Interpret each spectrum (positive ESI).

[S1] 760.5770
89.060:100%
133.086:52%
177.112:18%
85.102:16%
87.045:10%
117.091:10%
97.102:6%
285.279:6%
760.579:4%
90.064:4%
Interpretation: Likely formula C38H78O13 ([M+NH4]+, ion C38H82NO13+). (p = 0.97). RT 346 s.
Annotated peaks: 85.102 = C6H13+ | 87.045 = C4H7O2+ | 89.060 = C4H9O2+ | 97.102 = C7H13+ | 117.091 = C6H13O2+ | 133.086 = C6H13O3+ | 177.112 = C8H17O4+ | 285.279 = C18H37O2+ | 760.579 = C38H82NO13+ precursor
Ranked candidates for C38H78O13 [M+NH4]+: 30% CCCCCCCCCCCCCCOCCOCCOCCOCCOCCOCCOCCOCCOCCOCCOCCOCCO | 70% something else

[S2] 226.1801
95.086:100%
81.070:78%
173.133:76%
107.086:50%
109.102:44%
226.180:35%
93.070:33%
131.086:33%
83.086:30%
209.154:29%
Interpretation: Level 3: related to the [M+H-H2O]+ ion of Brassylic acid, O=C(O)CCCCCCCCCCCC(=O)O, with +HN -O (-0.9840 Da). Ion formula C13H24NO2+. Most simply O replaced by NH (such as acid to amide), position undetermined. Treat the relationship as a lead only. RT 348 s.
Annotated peaks: 81.070 = C6H9+ (C7H15NO2 lost) | 83.086 = C6H11+ (C7H13NO2 lost) | 93.070 = C7H9+ (C6H15NO2 lost) | 95.086 = C7H11+ (C6H13NO2 lost) | 107.086 = C8H11+ (C5H13NO2 lost) | 109.102 = C8H13+ (C5H11NO2 lost) | 131.086 = C10H11+ (C3H13NO2 lost) | 173.133 = C13H17+ (2 H2O + NH3 lost) | 209.154 = C13H21O2+ (NH3 lost) | 226.180 = C13H24NO2+ precursor

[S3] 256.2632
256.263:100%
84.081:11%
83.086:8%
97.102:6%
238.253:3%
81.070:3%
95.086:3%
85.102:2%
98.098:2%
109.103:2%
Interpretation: Ion formula C16H34NO+; adduct and structure open. (p = 1.00). RT 355 s.
Annotated peaks: 81.070 = C6H9+ (C10H25NO lost) | 83.086 = C6H11+ (C10H23NO lost) | 84.081 = C5H10N+ (C11H24O lost) | 85.102 = C6H13+ (C10H21NO lost) | 95.086 = C7H11+ (C9H23NO lost) | 97.102 = C7H13+ (C9H21NO lost) | 238.253 = C16H32N+ (H2O lost) | 256.263 = C16H34NO+ precursor

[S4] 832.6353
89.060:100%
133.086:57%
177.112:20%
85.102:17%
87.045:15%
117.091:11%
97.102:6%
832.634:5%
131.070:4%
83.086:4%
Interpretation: Likely formula C42H86O14 ([M+NH4]+, ion C42H90NO14+). (p = 0.96). RT 358 s.
Annotated peaks: 83.086 = C6H11+ | 85.102 = C6H13+ | 87.045 = C4H7O2+ | 89.060 = C4H9O2+ | 97.102 = C7H13+ | 117.091 = C6H13O2+ | 131.070 = C6H11O3+ | 133.086 = C6H13O3+ | 177.112 = C8H17O4+ | 832.634 = C42H90NO14+ precursor
Ranked candidates for C42H86O14 [M+NH4]+: 30% CCCCCCCCCCCCCCCCOCCOCCOCCOCCOCCOCCOCCOCCOCCOCCOCCOCCOCCO | 70% something else

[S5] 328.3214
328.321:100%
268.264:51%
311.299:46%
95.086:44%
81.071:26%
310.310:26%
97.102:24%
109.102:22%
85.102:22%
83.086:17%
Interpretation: Ion formula C20H42NO2+; adduct and structure open. (p = 0.98). RT 350 s.
Annotated peaks: 81.071 = C6H9+ | 83.086 = C6H11+ | 85.102 = C6H13+ | 95.086 = C7H11+ | 97.102 = C7H13+ | 109.102 = C8H13+ | 268.264 = C17H34NO+ (C3H8O lost) | 310.310 = C20H40NO+ (H2O lost) | 328.321 = C20H42NO2+ precursor

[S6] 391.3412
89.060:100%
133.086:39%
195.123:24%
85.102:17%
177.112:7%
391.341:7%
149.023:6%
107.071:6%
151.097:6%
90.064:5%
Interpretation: Ion formula C22H47O5+; adduct and structure open. (p = 1.00). RT 347 s.
Annotated peaks: 85.102 = C6H13+ | 107.071 = C4H11O3+ | 151.097 = C6H15O4+ | 195.123 = C8H19O5+ (C14H28 lost) | 391.341 = C22H47O5+ precursor

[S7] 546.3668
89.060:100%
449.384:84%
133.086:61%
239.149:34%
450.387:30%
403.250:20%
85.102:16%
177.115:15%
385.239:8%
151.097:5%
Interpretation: Likely formula C25H52O9S ([M+NH4]+, ion C25H56NO9S+). Likely class: Organic sulfuric acids and derivatives. (p = 0.92). RT 387 s.
Annotated peaks: 85.102 = C6H13+ | 89.060 = C4H9O2+ | 133.086 = C6H13O3+ | 151.097 = C6H15O4+ | 177.115 = C11H15NO+• | 239.149 = C10H23O6+ | 449.384 = C25H53O6+ (H3NO3S lost)
Ranked candidates for C25H52O9S [M+NH4]+: 47% CCCCCCCCCCCCCCCOCCOCCOCCOCCOCCOS(=O)(=O)O | 53% something else

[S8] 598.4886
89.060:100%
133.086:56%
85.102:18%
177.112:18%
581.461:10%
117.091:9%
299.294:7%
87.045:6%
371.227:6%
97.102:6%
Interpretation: Ion formula C31H68NO9+; adduct and structure open. Likely class: Organooxygen compounds. (p = 1.00). RT 383 s.
Annotated peaks: 85.102 = C6H13+ | 87.045 = C4H7O2+ | 97.102 = C7H13+ | 117.091 = C6H13O2+ | 299.294 = C19H39O2+ | 371.227 = C16H35O9+ | 581.461 = C31H65O9+ (NH3 lost)

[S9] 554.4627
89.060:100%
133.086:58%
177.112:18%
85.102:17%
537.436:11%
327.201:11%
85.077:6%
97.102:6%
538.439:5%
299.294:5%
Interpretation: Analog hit: Polidocanol | CCCCCCCCCCCCOCCOCCOCCOCCOCCOCCOCCOCCOCCO | [M+NH4]+ | delta -46.0055 | -CH2O2. So [M+NH4]+ of C29H60O8. The formula is firmer than the structure. RT 353 s.
Annotated peaks: 85.102 = C6H13+ | 97.102 = C7H13+ | 327.201 = C14H31O8+ | 537.436 = C29H61O8+ (NH3 lost)

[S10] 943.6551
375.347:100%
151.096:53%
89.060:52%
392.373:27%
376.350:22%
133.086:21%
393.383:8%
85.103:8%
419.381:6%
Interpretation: No annotation. RT 395 s.

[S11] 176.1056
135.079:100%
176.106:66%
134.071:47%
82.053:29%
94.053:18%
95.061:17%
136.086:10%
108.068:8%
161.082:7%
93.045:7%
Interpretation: Not annotated. RT 369 s.

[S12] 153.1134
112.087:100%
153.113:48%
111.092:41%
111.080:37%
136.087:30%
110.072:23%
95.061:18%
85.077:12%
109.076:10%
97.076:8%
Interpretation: Ion formula C7H13N4+; adduct and structure open. (p = 1.00). RT 391 s.
Annotated peaks: 85.077 = C4H9N2+ (C3H4N2 lost) | 95.061 = C5H7N2+ (C2H6N2 lost) | 97.076 = C5H9N2+ (C2H4N2 lost) | 109.076 = C6H9N2+ (CH4N2 lost) | 110.072 = C5H8N3+ (C2H5N lost) | 111.092 = C6H11N2+ (CH2N2 lost) | 112.087 = C5H10N3+ (C2H3N lost) | 136.087 = C7H10N3+ (NH3 lost) | 153.113 = C7H13N4+ precursor

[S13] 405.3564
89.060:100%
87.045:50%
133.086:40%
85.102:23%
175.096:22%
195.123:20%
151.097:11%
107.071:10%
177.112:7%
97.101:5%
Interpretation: Likely formula C23H48O5 ([M+H]+, ion C23H49O5+). (p = 0.94). RT 379 s.
Annotated peaks: 85.102 = C6H13+ | 87.045 = C4H7O2+ | 97.101 = C7H13+ | 107.071 = C4H11O3+ | 151.097 = C6H15O4+ | 175.096 = C8H15O4+ | 195.123 = C8H19O5+
Ranked candidates for C23H48O5 [M+H]+: 39% 2-[2-[2-(2-pentadecoxyethoxy)ethoxy]ethoxy]ethanol, CCCCCCCCCCCCCCCOCCOCCOCCOCCO | 8% CC(C)CCCC(C)CCCC(C)CCOCCOCCOCCOCCO | 53% something else

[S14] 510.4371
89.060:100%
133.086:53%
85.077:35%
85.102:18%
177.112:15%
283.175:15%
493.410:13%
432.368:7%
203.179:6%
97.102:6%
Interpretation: Likely formula C27H56O7 ([M+NH4]+, ion C27H60NO7+). Likely class: Organooxygen compounds. (p = 0.96). RT 356 s.
Annotated peaks: 85.102 = C6H13+ | 97.102 = C7H13+ | 203.179 = C15H23+ | 283.175 = C12H27O7+ | 432.368 = C24H50NO5+ (C3H10O2 lost) | 493.410 = C27H57O7+ (NH3 lost)
Ranked candidates for C27H56O7 [M+NH4]+: 50% CCCCCCCCCCCCCCCOCCOCCOCCOCCOCCOCCO | 50% something else

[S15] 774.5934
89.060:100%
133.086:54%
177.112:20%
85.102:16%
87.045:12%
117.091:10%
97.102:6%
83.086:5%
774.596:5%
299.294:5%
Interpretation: Likely formula C39H80O13 ([M+NH4]+, ion C39H84NO13+). Likely class: Organooxygen compounds. (p = 0.98). RT 351 s.
Annotated peaks: 83.086 = C6H11+ | 85.102 = C6H13+ | 87.045 = C4H7O2+ | 89.060 = C4H9O2+ | 97.102 = C7H13+ | 117.091 = C6H13O2+ | 133.086 = C6H13O3+ | 177.112 = C8H17O4+ | 299.294 = C19H39O2+ | 774.596 = C39H84NO13+ precursor
Ranked candidates for C39H80O13 [M+NH4]+: 49% CCCCCCCCCCCCCCCOCCOCCOCCOCCOCCOCCOCCOCCOCCOCCOCCOCCO | 51% something else

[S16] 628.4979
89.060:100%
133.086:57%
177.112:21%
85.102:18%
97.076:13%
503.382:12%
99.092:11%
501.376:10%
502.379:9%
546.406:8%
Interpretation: Ion formula C32H70NO10+; adduct and structure open. (p = 0.99). RT 363 s.
Annotated peaks: 85.102 = C6H13+ | 89.060 = C4H9O2+ | 133.086 = C6H13O3+ | 177.112 = C8H17O4+

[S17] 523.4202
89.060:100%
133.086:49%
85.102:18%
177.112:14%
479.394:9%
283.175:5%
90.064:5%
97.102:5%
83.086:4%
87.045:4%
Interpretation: Likely formula C28H58O8 ([M+H]+, ion C28H59O8+). Likely class: Organooxygen compounds. (p = 0.98). RT 347 s.
Annotated peaks: 83.086 = C6H11+ | 85.102 = C6H13+ | 97.102 = C7H13+ | 283.175 = C12H27O7+ | 479.394 = C26H55O7+ (C2H4O lost)
Ranked candidates for C28H58O8 [M+H]+: 47% CCCCCCCCCCCCCCOCCOCCOCCOCCOCCOCCOCCO | 53% something else

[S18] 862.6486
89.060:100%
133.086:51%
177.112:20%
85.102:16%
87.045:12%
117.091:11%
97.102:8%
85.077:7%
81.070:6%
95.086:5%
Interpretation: Likely formula C43H88O15 ([M+NH4]+, ion C43H92NO15+). (p = 0.93). RT 351 s.
Annotated peaks: 81.070 = C6H9+ | 85.102 = C6H13+ | 87.045 = C4H7O2+ | 89.060 = C4H9O2+ | 95.086 = C7H11+ | 97.102 = C7H13+ | 117.091 = C6H13O2+ | 133.086 = C6H13O3+ | 177.112 = C8H17O4+
Ranked candidates for C43H88O15 [M+NH4]+: 30% CCCCCCCCCCCCCCCOCCOCCOCCOCCOCCOCCOCCOCCOCCOCCOCCOCCOCCOCCO | 70% something else

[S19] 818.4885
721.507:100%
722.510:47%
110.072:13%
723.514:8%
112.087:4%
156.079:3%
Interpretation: No confident match or formula. RT 370 s.

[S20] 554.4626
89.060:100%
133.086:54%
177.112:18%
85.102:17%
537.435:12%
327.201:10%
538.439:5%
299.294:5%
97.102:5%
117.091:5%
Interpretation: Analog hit: Polidocanol | CCCCCCCCCCCCOCCOCCOCCOCCOCCOCCOCCOCCOCCO | [M+NH4]+ | delta -46.0055 | -CH2O2. That gives C29H60O8 ([M+NH4]+). Treat the relationship as a lead only. RT 383 s.
Annotated peaks: 85.102 = C6H13+ | 97.102 = C7H13+ | 117.091 = C6H13O2+ | 327.201 = C14H31O8+ | 537.435 = C29H61O8+ (NH3 lost)

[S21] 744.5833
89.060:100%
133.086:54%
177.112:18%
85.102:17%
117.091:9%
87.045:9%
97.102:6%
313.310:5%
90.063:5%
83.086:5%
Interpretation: Likely formula C38H78O12 ([M+NH4]+, ion C38H82NO12+). Likely class: Organooxygen compounds. (p = 0.96). RT 358 s.
Annotated peaks: 83.086 = C6H11+ | 85.102 = C6H13+ | 87.045 = C4H7O2+ | 89.060 = C4H9O2+ | 97.102 = C7H13+ | 117.091 = C6H13O2+ | 133.086 = C6H13O3+ | 177.112 = C8H17O4+ | 313.310 = C20H41O2+
Ranked candidates for C38H78O12 [M+NH4]+: 44% CCCCCCCCCCCCCCCCOCCOCCOCCOCCOCCOCCOCCOCCOCCOCCOCCO | 56% something else

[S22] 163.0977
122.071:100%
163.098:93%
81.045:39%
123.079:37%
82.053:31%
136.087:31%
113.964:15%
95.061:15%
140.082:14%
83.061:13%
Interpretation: Ion formula C8H11N4+; adduct and structure open. (p = 1.00). RT 374 s.
Annotated peaks: 81.045 = C4H5N2+ (C4H6N2 lost) | 83.061 = C4H7N2+ (C4H4N2 lost) | 95.061 = C5H7N2+ (C3H4N2 lost) | 122.071 = C6H8N3+ (C2H3N lost) | 123.079 = C6H9N3+• | 136.087 = C7H10N3+ (HCN lost) | 163.098 = C8H11N4+ precursor

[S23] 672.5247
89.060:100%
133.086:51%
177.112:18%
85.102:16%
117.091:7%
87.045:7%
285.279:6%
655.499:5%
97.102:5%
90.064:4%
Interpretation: Likely formula C34H70O11 ([M+NH4]+, ion C34H74NO11+). (p = 0.98). RT 346 s.
Annotated peaks: 85.102 = C6H13+ | 87.045 = C4H7O2+ | 89.060 = C4H9O2+ | 97.102 = C7H13+ | 117.091 = C6H13O2+ | 133.086 = C6H13O3+ | 177.112 = C8H17O4+ | 285.279 = C18H37O2+ | 655.499 = C34H71O11+ (NH3 lost)
Ranked candidates for C34H70O11 [M+NH4]+: 50% CCCCCCCCCCCCCCOCCOCCOCCOCCOCCOCCOCCOCCOCCOCCO | 50% something else

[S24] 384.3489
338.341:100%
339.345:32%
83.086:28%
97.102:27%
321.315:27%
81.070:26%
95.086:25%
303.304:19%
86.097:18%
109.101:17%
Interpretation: Likely formula C23H45NO3 ([M+H]+, ion C23H46NO3+). (p = 0.95). RT 352 s.
Annotated peaks: 81.070 = C6H9+ | 83.086 = C6H11+ | 86.097 = C5H12N+ | 95.086 = C7H11+ | 97.102 = C7H13+ | 109.101 = C8H13+ | 303.304 = C22H39+ (CH7NO3 lost) | 321.315 = C22H41O+ (CH5NO2 lost) | 338.341 = C22H44NO+ (CH2O2 lost)
Ranked candidates for C23H45NO3 [M+H]+: 14% 23-amino-23-oxotricosanoic acid, NC(=O)CCCCCCCCCCCCCCCCCCCCCC(=O)O | 86% something else

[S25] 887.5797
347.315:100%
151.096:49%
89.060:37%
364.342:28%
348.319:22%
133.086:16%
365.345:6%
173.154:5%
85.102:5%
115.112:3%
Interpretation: No annotation. RT 355 s.

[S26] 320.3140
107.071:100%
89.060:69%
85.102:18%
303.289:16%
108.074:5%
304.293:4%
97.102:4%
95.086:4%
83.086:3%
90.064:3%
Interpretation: Likely formula C18H38O3 ([M+NH4]+, ion C18H42NO3+). (p = 0.93). RT 348 s.
Annotated peaks: 85.102 = C6H13+ | 107.071 = C4H11O3+ | 303.289 = C18H39O3+ (NH3 lost)
Ranked candidates for C18H38O3 [M+NH4]+: 25% 2-(2-tetradecoxyethoxy)ethanol, CCCCCCCCCCCCCCOCCOCCO | 4% CC(C)CCCCCCCCCCCOCCOCCO (in silico) | 71% something else

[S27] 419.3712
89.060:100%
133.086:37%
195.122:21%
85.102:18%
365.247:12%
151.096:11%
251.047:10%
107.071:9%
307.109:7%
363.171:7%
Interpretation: Likely formula C24H50O5 ([M+H]+, ion C24H51O5+). Likely class: Organooxygen compounds. (p = 0.97). RT 396 s.
Annotated peaks: 85.102 = C6H13+ | 107.071 = C4H11O3+ | 151.096 = C6H15O4+ | 195.122 = C8H19O5+
Ranked candidates for C24H50O5 [M+H]+: 55% 2-[2-[2-(2-hexadecoxyethoxy)ethoxy]ethoxy]ethanol, CCCCCCCCCCCCCCCCOCCOCCOCCOCCO | 45% something else

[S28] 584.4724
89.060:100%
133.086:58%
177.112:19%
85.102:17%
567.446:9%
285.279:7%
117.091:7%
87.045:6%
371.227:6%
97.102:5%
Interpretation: Ion formula C30H66NO9+; adduct and structure open. (p = 1.00). RT 365 s.
Annotated peaks: 85.102 = C6H13+ | 87.045 = C4H7O2+ | 89.060 = C4H9O2+ | 97.102 = C7H13+ | 117.091 = C6H13O2+ | 133.086 = C6H13O3+ | 177.112 = C8H17O4+ | 285.279 = C18H37O2+ | 371.227 = C16H35O9+ | 567.446 = C30H63O9+ (NH3 lost)

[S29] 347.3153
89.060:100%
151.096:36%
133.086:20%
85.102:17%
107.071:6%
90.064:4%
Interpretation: Ion formula C20H43O4+; adduct and structure open. (p = 1.00). RT 348 s.
Annotated peaks: 85.102 = C6H13+ | 107.071 = C4H11O3+ | 151.096 = C6H15O4+ (C14H28 lost)

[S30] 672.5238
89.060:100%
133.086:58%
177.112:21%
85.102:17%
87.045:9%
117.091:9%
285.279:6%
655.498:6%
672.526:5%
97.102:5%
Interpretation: Likely formula C34H70O11 ([M+NH4]+, ion C34H74NO11+). (p = 0.98). RT 369 s.
Annotated peaks: 85.102 = C6H13+ | 87.045 = C4H7O2+ | 89.060 = C4H9O2+ | 97.102 = C7H13+ | 117.091 = C6H13O2+ | 133.086 = C6H13O3+ | 177.112 = C8H17O4+ | 285.279 = C18H37O2+ | 655.498 = C34H71O11+ (NH3 lost) | 672.526 = C34H74NO11+ precursor
Ranked candidates for C34H70O11 [M+NH4]+: 50% CCCCCCCCCCCCCCOCCOCCOCCOCCOCCOCCOCCOCCOCCOCCO | 50% something else

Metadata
Listed for the study as a whole: Homo sapiens, environmental samples
Mass spectrometer: Orbitrap (Q-Exactive)
Preparation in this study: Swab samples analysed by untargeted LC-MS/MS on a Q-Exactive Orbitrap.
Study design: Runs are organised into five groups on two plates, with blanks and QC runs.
Material: swab
